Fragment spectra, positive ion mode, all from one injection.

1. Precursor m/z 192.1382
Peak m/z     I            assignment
88.0757      1
91.0542      2
100.0242     1
100.0756     6            C5H10NO+ (loss of C7H8)
109.0648     3
110.0086     1
119.0491     100          C8H7O+ (loss of C4H11N)
128.0191     10
132.8895     1
146.0297     2
192.1381     81           precursor
-> The ion is C12H18NO+. Likely class: Benzene and substituted derivatives. Confidence 1.00. Observed at 0.6 min.

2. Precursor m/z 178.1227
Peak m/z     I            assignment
88.0216      1
91.0542      15           C7H7+ (loss of C4H9NO)
118.8804     6
119.0491     48           C8H7O+ (loss of C3H9N)
178.1226     100          precursor
-> The ion is C11H16NO+. Confidence 1.00. Observed at 0.7 min.
Chance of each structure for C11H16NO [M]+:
- trimethyl(phenacyl)azanium, C[N+](C)(C)CC(=O)c1ccccc1: 0.15
- (2-formylphenyl)methyl-trimethylazanium, C[N+](C)(C)Cc1ccccc1C=O: 0.05
- other: 0.80

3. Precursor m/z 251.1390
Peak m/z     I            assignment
117.0910     6            C6H13O2+
160.1120     3
172.1120     15           C12H14N+ (loss of CH5NO3)
174.0900     2
187.1242     2
188.1066     15           C12H14NO+ (loss of CH5NO2)
192.1023     2
194.9405     2
204.9333     2
205.0157     2
206.1178     9            C12H16NO2+ (loss of CH3NO)
215.1178     23           C13H15N2O+ (loss of 2 H2O)
216.1019     27           C13H14NO2+ (loss of H2O + NH3)
223.1321     2
232.9285     4
233.1284     87           C13H17N2O2+ (loss of H2O)
234.1124     70           C13H16NO3+ (loss of NH3)
251.1390     100          precursor
-> C13H19N2O3+; most likely C13H18N2O3 as [M+H]+. No structure assigned. Confidence 0.72. Observed at 1.1 min.
Chance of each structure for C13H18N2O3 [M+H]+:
- 2,6-diamino-7-oxo-7-phenylheptanoic acid, NC(CCCC(N)C(=O)c1ccccc1)C(=O)O: 0.32
- 6-amino-2-benzamidohexanoic acid, NCCCCC(NC(=O)c1ccccc1)C(=O)O: 0.05
- 2-[(2S)-2,6-diaminohexanoyl]-4-hydroxybenzaldehyde, NCCCCC(N)C(=O)c1cc(O)ccc1C=O: 0.03
- other: 0.60

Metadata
Source given for the study: environmental samples
Instrument: Q Exactive
Preparation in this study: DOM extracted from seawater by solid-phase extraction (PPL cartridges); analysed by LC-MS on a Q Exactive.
Sample: extract: solid-phase extraction (PPL); method: Q Exactive LC-MS; setting: coral reef; material: coral reef seawater dissolved organic matter
Dataset: DOM - Curacao Coral Reef
Repository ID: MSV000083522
